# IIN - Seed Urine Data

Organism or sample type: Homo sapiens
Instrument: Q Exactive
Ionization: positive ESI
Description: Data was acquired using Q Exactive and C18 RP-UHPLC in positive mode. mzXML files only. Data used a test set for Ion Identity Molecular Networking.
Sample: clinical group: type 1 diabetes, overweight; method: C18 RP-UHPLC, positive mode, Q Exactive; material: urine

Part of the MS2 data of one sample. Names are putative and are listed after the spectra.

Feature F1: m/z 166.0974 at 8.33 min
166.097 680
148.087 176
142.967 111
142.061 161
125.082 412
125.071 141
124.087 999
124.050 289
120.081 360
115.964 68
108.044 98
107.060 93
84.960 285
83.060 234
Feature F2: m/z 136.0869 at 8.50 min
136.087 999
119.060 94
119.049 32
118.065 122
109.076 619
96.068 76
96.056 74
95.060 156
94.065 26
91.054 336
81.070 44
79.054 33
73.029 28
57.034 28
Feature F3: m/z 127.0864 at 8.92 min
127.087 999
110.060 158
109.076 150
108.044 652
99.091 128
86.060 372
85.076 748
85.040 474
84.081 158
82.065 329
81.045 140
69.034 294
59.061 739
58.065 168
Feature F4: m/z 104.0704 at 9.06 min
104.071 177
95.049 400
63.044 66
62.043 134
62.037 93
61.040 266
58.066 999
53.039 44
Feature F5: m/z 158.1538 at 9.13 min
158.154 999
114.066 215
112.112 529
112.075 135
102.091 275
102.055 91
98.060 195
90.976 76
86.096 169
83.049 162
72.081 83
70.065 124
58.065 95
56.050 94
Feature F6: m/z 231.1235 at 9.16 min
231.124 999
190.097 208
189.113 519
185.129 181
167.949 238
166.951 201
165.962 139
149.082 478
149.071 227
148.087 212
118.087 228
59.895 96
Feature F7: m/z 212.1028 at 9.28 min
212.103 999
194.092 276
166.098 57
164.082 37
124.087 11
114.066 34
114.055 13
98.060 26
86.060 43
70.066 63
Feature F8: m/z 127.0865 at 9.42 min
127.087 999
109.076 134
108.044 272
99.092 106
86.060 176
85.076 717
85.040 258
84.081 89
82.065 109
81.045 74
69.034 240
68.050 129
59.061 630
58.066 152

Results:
F1 (166.0974): C8H12N3O+; most likely C8H11N3O as [M+H]+. No structure assigned.
Possible structures for C8H11N3O [M+H]+ (probability): CC(=O)Nc1cc(C)cc(N)n1 (in silico) (0.05); CC(=O)Nc1ccc(C)c(N)n1 (in silico) (0.03); CC(=O)Nc1nc(N)ccc1C (in silico) (0.03); none of these (0.89)
F2 (136.0869): Fragments: 119.060 C7H7N2+, 109.076 C6H9N2+, 96.056 C4H6N3+, 95.060 C5H7N2+, 81.070 C6H9+, 79.054 C6H7+. The ion is C7H10N3+. Confidence 1.00.
F3 (127.0864): The ion is C6H11N2O+. Confidence 0.99.
F4 (104.0704): C4H10NO2+; most likely C4H9NO2 as [M+H]+. No structure assigned. Likely class: Carboxylic acids and derivatives. Confidence 0.99.
Possible structures for C4H9NO2 [M+H]+ (probability): 2-aminobutyric acid, CCC(N)C(=O)O (0.43); Dimethylglycine, CN(C)CC(=O)O (0.08); none of these (0.49)
F5 (158.1538): C9H20NO+; most likely C9H19NO as [M+H]+. No structure assigned.
F6 (231.1235): The ion is C12H15N4O+. This ion alone may not settle the call.
F7 (212.1028): C9H14N3O3+; most likely C9H13N3O3 as [M+H]+. No structure assigned. Confidence 0.91.
F8 (127.0865): The ion is C6H11N2O+.
